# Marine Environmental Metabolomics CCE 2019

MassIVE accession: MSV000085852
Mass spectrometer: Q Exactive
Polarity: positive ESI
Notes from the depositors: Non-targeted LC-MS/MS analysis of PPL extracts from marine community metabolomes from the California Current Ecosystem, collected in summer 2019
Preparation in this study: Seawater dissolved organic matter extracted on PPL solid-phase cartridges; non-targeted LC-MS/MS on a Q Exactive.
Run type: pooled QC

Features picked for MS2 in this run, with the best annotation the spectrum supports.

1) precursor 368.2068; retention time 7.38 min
245.1535 25 C16H21O2+
259.1689 26
269.1536 22 C18H21O2+ (loss of CH9NO4)
273.1489 36 C17H21O3+ (loss of C2H9NO3)
287.1643 52 C18H23O3+ (loss of CH7NO3)
305.1750 52 C18H25O4+ (loss of CH5NO2)
315.1592 43 C19H23O4+ (loss of 2 H2O + NH3)
333.1697 100 C19H25O5+ (loss of H2O + NH3)
351.1427 27
351.1805 66 C19H27O6+ (loss of NH3)
Ion C19H30NO6+, likely [M+NH4]+ of C19H26O6; structure open.

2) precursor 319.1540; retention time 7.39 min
157.1013 34 C12H13+
171.1170 35 C13H15+
189.0913 41 C12H13O2+
255.1377 43
259.1332 35 C16H19O3+ (loss of C2H4O2)
273.1490 59 C17H21O3+ (loss of CH2O2)
278.1287 44
301.1438 53 C18H21O4+ (loss of H2O)
301.1795 39
319.1544 100 C18H23O5+ (precursor)
Composition C18H23O5+; not identified further. Possibly formed in the source.

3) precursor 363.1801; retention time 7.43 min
171.1168 34 C13H15+
239.1432 33 C17H19O+
257.1527 35
271.1692 41 C18H23O2+ (loss of C2H4O4)
285.1487 49 C18H21O3+ (loss of C2H6O3)
299.1644 58 C19H23O3+ (loss of CH2O2 + H2O)
317.1748 50 C19H25O4+ (loss of CH2O2)
327.1588 42
345.1700 84 C20H25O5+ (loss of H2O)
363.1807 100 C20H27O6+ (precursor)
Composition C20H27O6+; not identified further.

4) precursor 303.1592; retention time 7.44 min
81.0705 30 C6H9+
137.0598 44 C8H9O2+
149.0962 41 C10H13O+
155.0706 38 C8H11O3+
197.1325 23 C15H17+
239.1426 21
243.1380 39 C16H19O2+ (loss of C2H4O2)
257.1541 43 C17H21O2+ (loss of CH2O2)
285.1492 50 C18H21O3+ (loss of H2O)
303.1595 100 C18H23O4+ (precursor)
Composition C18H23O4+; not identified further.

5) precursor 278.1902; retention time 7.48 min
84.0814 7 C5H10N+
91.0547 34 C7H7+
105.0703 27 C8H9+
117.0701 24 C9H9+
155.0855 8 C12H11+
191.0855 16 C15H11+ (loss of C5H13N)
205.1012 7 C16H13+ (loss of C4H11N)
218.1090 8 C17H14+•
233.1324 44 C18H17+ (loss of C2H7N)
278.1902 100 C20H24N+ (precursor)
Composition C20H24N+; not identified further. Likely class: Dibenzocycloheptenes.

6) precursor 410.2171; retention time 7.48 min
315.1595 42 C19H23O4+ (loss of C2H9NO3)
329.1749 50 C20H25O4+ (loss of CH7NO3)
333.1703 30 C19H25O5+ (loss of C2H7NO2)
343.1542 26 C20H23O5+ (loss of CH9NO2)
347.1856 44 C20H27O5+ (loss of CH5NO2)
357.1697 41 C21H25O5+ (loss of 2 H2O + NH3)
361.1667 24 C20H25O6+ (loss of CH7NO)
375.1417 24
375.1806 100 C21H27O6+ (loss of H2O + NH3)
393.1937 65
Ion C21H32NO7+, likely [M+NH4]+ of C21H28O7; structure open.

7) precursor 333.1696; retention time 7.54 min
157.1013 30 C12H13+
171.1167 30 C13H15+
227.1429 29 C16H19O+
255.1380 30 C17H19O2+ (loss of C2H6O3)
269.1539 50 C18H21O2+ (loss of CH2O2 + H2O)
273.1492 33 C17H21O3+ (loss of C2H4O2)
287.1646 50 C18H23O3+ (loss of CH2O2)
297.1489 29 C19H21O3+ (loss of 2 H2O)
315.1594 81 C19H23O4+ (loss of H2O)
333.1700 100 C19H25O5+ (precursor)
Composition C19H25O5+; not identified further.

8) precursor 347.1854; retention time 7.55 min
157.1013 31 C12H13+
269.1529 32
283.1695 50 C19H23O2+ (loss of CH2O2 + H2O)
287.1646 29 C18H23O3+ (loss of C2H4O2)
301.1434 35
301.1799 43 C19H25O3+ (loss of CH2O2)
311.1644 37 C20H23O3+ (loss of 2 H2O)
329.1379 41
329.1749 83 C20H25O4+ (loss of H2O)
347.1858 100 C20H27O5+ (precursor)
Composition C20H27O5+; not identified further.

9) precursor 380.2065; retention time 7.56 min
271.1698 30 C18H23O2+
281.1538 20 C19H21O2+ (loss of CH9NO4)
285.1490 24 C18H21O3+ (loss of C2H9NO3)
299.1647 48 C19H23O3+ (loss of CH7NO3)
303.1593 21 C18H23O4+ (loss of C2H7NO2)
317.1751 49 C19H25O4+ (loss of CH5NO2)
327.1597 41 C20H23O4+ (loss of 2 H2O + NH3)
345.1695 90
363.1423 25
363.1810 100 C20H27O6+ (loss of NH3)
Ion C20H30NO6+, likely [M+NH4]+ of C20H26O6; structure open.

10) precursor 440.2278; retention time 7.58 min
107.0860 36 C8H11+
327.1598 33 C20H23O4+
341.1752 33 C21H25O4+ (loss of CH9NO4)
345.1702 47 C20H25O5+ (loss of C2H9NO3)
359.1862 65 C21H27O5+ (loss of CH7NO3)
373.1654 31 C21H25O6+ (loss of CH9NO2)
387.1781 53
391.1795 35
405.1931 100 C22H29O7+ (loss of H2O + NH3)
423.2084 49
Ion C22H34NO8+, likely [M+NH4]+ of C22H30O8; structure open.

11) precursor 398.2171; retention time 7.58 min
303.1595 36 C18H23O4+ (loss of C2H9NO3)
317.1754 45 C19H25O4+ (loss of CH7NO3)
321.1704 41 C18H25O5+ (loss of C2H7NO2)
331.1545 29 C19H23O5+ (loss of CH9NO2)
335.1857 44 C19H27O5+ (loss of CH5NO2)
345.1700 44 C20H25O5+ (loss of 2 H2O + NH3)
363.1421 30
363.1806 100 C20H27O6+ (loss of H2O + NH3)
381.1526 35
381.1910 53 C20H29O7+ (loss of NH3)
Ion C20H32NO7+, likely [M+NH4]+ of C20H28O7; structure open.

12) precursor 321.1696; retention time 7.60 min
145.1014 33
159.1172 37 C12H15+
215.1428 33
243.1380 39 C16H19O2+ (loss of C2H6O3)
257.1543 58 C17H21O2+ (loss of CH2O2 + H2O)
261.1490 41 C16H21O3+ (loss of C2H4O2)
275.1647 54 C17H23O3+ (loss of CH2O2)
285.1489 44 C18H21O3+ (loss of 2 H2O)
303.1600 88 C18H23O4+ (loss of H2O)
321.1703 100 C18H25O5+ (precursor)
Composition C18H25O5+; not identified further.

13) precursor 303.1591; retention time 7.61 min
81.0705 35 C6H9+
95.0861 24 C7H11+
157.1012 21 C12H13+
171.1170 21 C13H15+
173.0966 21 C12H13O+
197.1326 22 C15H17+
243.1384 31 C16H19O2+ (loss of C2H4O2)
257.1538 38 C17H21O2+ (loss of CH2O2)
285.1488 70 C18H21O3+ (loss of H2O)
303.1594 100 C18H23O4+ (precursor)
Composition C18H23O4+; not identified further.

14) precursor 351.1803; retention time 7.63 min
145.1010 48
159.1168 46 C12H15+
245.1540 49 C16H21O2+
273.1489 56 C17H21O3+ (loss of C2H6O3)
287.1644 75 C18H23O3+ (loss of CH2O2 + H2O)
305.1749 50 C18H25O4+ (loss of CH2O2)
315.1594 61 C19H23O4+ (loss of 2 H2O)
333.1700 100 C19H25O5+ (loss of H2O)
334.1729 50
351.1804 73 C19H27O6+ (precursor)
Composition C19H27O6+; not identified further.

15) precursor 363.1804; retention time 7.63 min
107.0861 37 C8H11+
157.1013 37 C12H13+
257.1532 44
281.1538 35 C19H21O2+ (loss of CH6O4)
285.1492 40 C18H21O3+ (loss of C2H6O3)
299.1645 70 C19H23O3+ (loss of CH2O2 + H2O)
317.1752 55 C19H25O4+ (loss of CH2O2)
327.1590 51
345.1700 85 C20H25O5+ (loss of H2O)
363.1807 100 C20H27O6+ (precursor)
Composition C20H27O6+; not identified further.

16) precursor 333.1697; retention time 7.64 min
145.1012 29
157.1014 28 C12H13+
227.1428 31
269.1542 49 C18H21O2+ (loss of CH2O2 + H2O)
273.1494 29 C17H21O3+ (loss of C2H4O2)
287.1648 61 C18H23O3+ (loss of CH2O2)
297.1491 37 C19H21O3+ (loss of 2 H2O)
315.1596 70 C19H23O4+ (loss of H2O)
315.1958 31
333.1701 100 C19H25O5+ (precursor)
Composition C19H25O5+; not identified further.

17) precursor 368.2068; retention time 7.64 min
259.1694 29 C17H23O2+
273.1490 29 C17H21O3+ (loss of C2H9NO3)
287.1646 56 C18H23O3+ (loss of CH7NO3)
305.1751 58 C18H25O4+ (loss of CH5NO2)
315.1597 45 C19H23O4+ (loss of 2 H2O + NH3)
319.1549 34 C18H23O5+ (loss of CH7NO)
333.1701 100 C19H25O5+ (loss of H2O + NH3)
350.2840 27
351.1427 25
351.1808 74 C19H27O6+ (loss of NH3)
Ion C19H30NO6+, likely [M+NH4]+ of C19H26O6; structure open.

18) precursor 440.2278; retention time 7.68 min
150.0915 99 C9H12NO+
151.0948 58
299.1648 34 C19H23O3+
345.1702 52 C20H25O5+ (loss of C2H9NO3)
359.1852 38
377.1965 40 C21H29O6+ (loss of CH5NO2)
387.1775 43
391.1781 38
405.1914 100 C22H29O7+ (loss of H2O + NH3)
423.2066 49
Composition C22H34NO8+; not identified further.

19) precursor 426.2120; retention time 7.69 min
86.0970 100
313.1436 39 C19H21O4+
331.1544 50 C19H23O5+ (loss of C2H9NO3)
345.1701 48 C20H25O5+ (loss of CH7NO3)
359.1485 41
363.1807 45 C20H27O6+ (loss of CH5NO2)
373.1617 40
377.1588 47
391.1723 94
409.1852 61
Composition C21H32NO8+; not identified further.

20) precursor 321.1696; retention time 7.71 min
119.0858 29 C9H11+
145.1013 31
215.1428 32 C15H19O+
243.1380 45 C16H19O2+ (loss of C2H6O3)
257.1540 53 C17H21O2+ (loss of CH2O2 + H2O)
261.1489 37 C16H21O3+ (loss of C2H4O2)
275.1648 50 C17H23O3+ (loss of CH2O2)
285.1488 37 C18H21O3+ (loss of 2 H2O)
303.1594 81 C18H23O4+ (loss of H2O)
321.1696 100 C18H25O5+ (precursor)
Composition C18H25O5+; not identified further.

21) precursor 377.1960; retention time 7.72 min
81.0705 41 C6H9+
171.1169 39 C13H15+
229.1220 40
271.1685 40
299.1640 40
313.1798 53
341.1748 56 C21H25O4+ (loss of 2 H2O)
359.1477 39
359.1858 89 C21H27O5+ (loss of H2O)
377.1965 100 C21H29O6+ (precursor)
Composition C21H29O6+; not identified further.

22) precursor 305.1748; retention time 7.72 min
107.0860 20 C8H11+
157.1013 22 C12H13+
159.1169 35 C12H15+
171.1168 22 C13H15+
245.1167 21
245.1538 31 C16H21O2+ (loss of C2H4O2)
259.1697 29 C17H23O2+ (loss of CH2O2)
269.1538 22 C18H21O2+ (loss of 2 H2O)
287.1644 54 C18H23O3+ (loss of H2O)
305.1752 100 C18H25O4+ (precursor)
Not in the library, but it fragments like parthenolide (C=C1C(=O)OC2C1CCC(C)=CCCC1(C)OC21) offset by +56.0262 = +C3H4O. Likely C18H24O4, observed as [M+H]+. The scaffold is a hypothesis.

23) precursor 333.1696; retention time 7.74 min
111.0444 36 C6H7O2+
157.1013 29 C12H13+
171.1168 30 C13H15+
185.1326 29 C14H17+
269.1538 41 C18H21O2+ (loss of CH2O2 + H2O)
287.1647 47 C18H23O3+ (loss of CH2O2)
297.1487 29 C19H21O3+ (loss of 2 H2O)
315.1594 62 C19H23O4+ (loss of H2O)
315.1953 32
333.1696 100 C19H25O5+ (precursor)
Composition C19H25O5+; not identified further.

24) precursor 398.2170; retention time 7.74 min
299.1646 40 C19H23O3+ (loss of CH9NO4)
303.1591 52
317.1749 56 C19H25O4+ (loss of CH7NO3)
321.1702 58 C18H25O5+ (loss of C2H7NO2)
335.1857 72 C19H27O5+ (loss of CH5NO2)
345.1699 61 C20H25O5+ (loss of 2 H2O + NH3)
349.1655 47 C19H25O6+ (loss of CH7NO)
363.1804 100 C20H27O6+ (loss of H2O + NH3)
381.1522 42
381.1909 63 C20H29O7+ (loss of NH3)
Composition C20H32NO7+; not identified further.

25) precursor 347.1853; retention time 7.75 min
107.0859 29 C8H11+
135.0806 27 C9H11O+
171.1170 30 C13H15+
269.1544 36 C18H21O2+ (loss of C2H6O3)
283.1701 48 C19H23O2+ (loss of CH2O2 + H2O)
301.1807 56 C19H25O3+ (loss of CH2O2)
311.1650 36 C20H23O3+ (loss of 2 H2O)
329.1386 27
329.1755 72 C20H25O4+ (loss of H2O)
347.1859 100 C20H27O5+ (precursor)
Composition C20H27O5+; not identified further.

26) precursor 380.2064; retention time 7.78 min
257.1534 22
271.1693 27 C18H23O2+
285.1486 30 C18H21O3+ (loss of C2H9NO3)
299.1642 51 C19H23O3+ (loss of CH7NO3)
303.1592 28 C18H23O4+ (loss of C2H7NO2)
317.1751 68 C19H25O4+ (loss of CH5NO2)
327.1596 39 C20H23O4+ (loss of 2 H2O + NH3)
345.1699 100 C20H25O5+ (loss of H2O + NH3)
363.1804 84 C20H27O6+ (loss of NH3)
380.2119 33 C20H30NO6+ (precursor)
Ion C20H30NO6+, likely [M+NH4]+ of C20H26O6; structure open.

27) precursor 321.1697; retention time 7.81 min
159.1169 39 C12H15+
171.1170 36 C13H15+
243.1380 41 C16H19O2+ (loss of C2H6O3)
257.1540 54 C17H21O2+ (loss of CH2O2 + H2O)
261.1490 49 C16H21O3+ (loss of C2H4O2)
275.1643 48 C17H23O3+ (loss of CH2O2)
285.1490 44 C18H21O3+ (loss of 2 H2O)
303.1592 88 C18H23O4+ (loss of H2O)
303.1956 36
321.1694 100 C18H25O5+ (precursor)
Ion C18H25O5+, likely [M+H]+ of C18H24O5; structure open.

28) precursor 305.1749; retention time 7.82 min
157.1014 29 C12H13+
159.1169 24 C12H15+
171.1172 26 C13H15+
199.1120 23 C14H15O+
227.1428 27 C16H19O+ (loss of C2H6O3)
245.1535 26 C16H21O2+ (loss of C2H4O2)
259.1338 22 C16H19O3+ (loss of C2H6O)
259.1699 44 C17H23O2+ (loss of CH2O2)
287.1645 62 C18H23O3+ (loss of H2O)
305.1754 100 C18H25O4+ (precursor)
Level 3: related to the [M+H]+ ion of parthenolide, C=C1C(=O)OC2C1CCC(C)=CCCC1(C)OC21, with +C3H4O (+56.0262 Da). Ion C18H25O4+, neutral C18H24O4. The link is tentative.

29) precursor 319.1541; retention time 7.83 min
157.1013 32 C12H13+
159.1168 29 C12H15+
171.1171 34 C13H15+
185.1327 29 C14H17+
255.1376 30
259.1323 30
273.1489 66 C17H21O3+ (loss of CH2O2)
301.1440 72 C18H21O4+ (loss of H2O)
301.1801 43
319.1543 100 C18H23O5+ (precursor)
Composition C18H23O5+; not identified further.

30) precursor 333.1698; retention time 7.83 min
107.0860 27 C8H11+
109.1016 45 C8H13+
171.1170 35 C13H15+
241.1588 27 C17H21O+ (loss of C2H4O4)
269.1539 45 C18H21O2+ (loss of CH2O2 + H2O)
287.1644 85 C18H23O3+ (loss of CH2O2)
297.1484 28
315.1590 76
315.1955 30
333.1695 100 C19H25O5+ (precursor)
Composition C19H25O5+; not identified further.

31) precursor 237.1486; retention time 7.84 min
119.0857 4 C9H11+
131.0857 11 C10H11+
145.1012 14
173.1326 58 C13H17+ (loss of CH2O2 + H2O)
177.0912 4 C11H13O2+ (loss of C3H8O)
177.1274 6 C12H17O+ (loss of C2H4O2)
191.1432 12 C13H19O+ (loss of CH2O2)
219.1380 100 C14H19O2+ (loss of H2O)
237.1482 8 C14H21O3+ (precursor)
Ion C14H21O3+, likely [M+H]+ of C14H20O3; structure open.

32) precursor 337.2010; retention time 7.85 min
97.0289 31 C5H5O2+
151.0755 39 C9H11O2+
175.1118 10 C12H15O+
189.1274 15 C13H17O+
207.1381 21 C13H19O2+
217.1225 9 C14H17O2+
235.1329 100 C14H19O3+
319.1534 9
319.1906 9 C19H27O4+ (loss of H2O)
337.2010 97 C19H29O5+ (precursor)
Composition C19H29O5+; not identified further.

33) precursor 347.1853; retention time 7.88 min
171.1168 28 C13H15+
199.1116 25 C14H15O+
269.1533 27
283.1696 44 C19H23O2+ (loss of CH2O2 + H2O)
287.1644 25 C18H23O3+ (loss of C2H4O2)
301.1802 43 C19H25O3+ (loss of CH2O2)
311.1645 32 C20H23O3+ (loss of 2 H2O)
329.1378 31
329.1752 68 C20H25O4+ (loss of H2O)
347.1859 100 C20H27O5+ (precursor)
Composition C20H27O5+; not identified further.

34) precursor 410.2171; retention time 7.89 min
269.1541 36 C18H21O2+
297.1486 28 C19H21O3+
315.1597 40 C19H23O4+ (loss of C2H9NO3)
329.1749 56 C20H25O4+ (loss of CH7NO3)
343.1548 28 C20H23O5+ (loss of CH9NO2)
347.1858 50 C20H27O5+ (loss of CH5NO2)
357.1699 43 C21H25O5+ (loss of 2 H2O + NH3)
361.1650 40 C20H25O6+ (loss of CH7NO)
375.1806 100 C21H27O6+ (loss of H2O + NH3)
393.1920 80 C21H29O7+ (loss of NH3)
Ion C21H32NO7+, likely [M+NH4]+ of C21H28O7; structure open.

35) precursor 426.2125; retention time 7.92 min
101.0602 100 C5H9O2+
289.1798 20 C18H25O3+
331.1536 13
345.1700 10 C20H25O5+ (loss of CH7NO3)
349.2018 17 C20H29O5+ (loss of CH3NO3)
363.1799 13
377.1601 11 C20H25O7+ (loss of CH7NO)
391.1719 18
391.2218 10
409.1795 11
Ion C21H32NO8+, likely [M+NH4]+ of C21H28O8; structure open.

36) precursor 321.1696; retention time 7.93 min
145.1012 30
157.1013 33 C12H13+
173.1329 30 C13H17+
215.1431 32 C15H19O+
243.1378 39
257.1540 50 C17H21O2+ (loss of CH2O2 + H2O)
261.1489 50 C16H21O3+ (loss of C2H4O2)
275.1645 43 C17H23O3+ (loss of CH2O2)
303.1593 73 C18H23O4+ (loss of H2O)
321.1692 100 C18H25O5+ (precursor)
Ion C18H25O5+, likely [M+H]+ of C18H24O5; structure open.

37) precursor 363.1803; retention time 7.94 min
257.1537 41 C17H21O2+
271.1696 44 C18H23O2+ (loss of C2H4O4)
285.1489 51 C18H21O3+ (loss of C2H6O3)
299.1647 67 C19H23O3+ (loss of CH2O2 + H2O)
303.1595 36 C18H23O4+ (loss of C2H4O2)
317.1750 54 C19H25O4+ (loss of CH2O2)
327.1591 53 C20H23O4+ (loss of 2 H2O)
344.7419 47
345.1698 91 C20H25O5+ (loss of H2O)
363.1808 100 C20H27O6+ (precursor)
Composition C20H27O6+; not identified further.

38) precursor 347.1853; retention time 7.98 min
95.0861 23 C7H11+
119.0858 20 C9H11+
171.1168 21 C13H15+
269.1534 28
283.1698 32 C19H23O2+ (loss of CH2O2 + H2O)
287.1649 27 C18H23O3+ (loss of C2H4O2)
301.1804 37 C19H25O3+ (loss of CH2O2)
311.1651 32 C20H23O3+ (loss of 2 H2O)
329.1751 64 C20H25O4+ (loss of H2O)
347.1857 100 C20H27O5+ (precursor)
Composition C20H27O5+; not identified further.
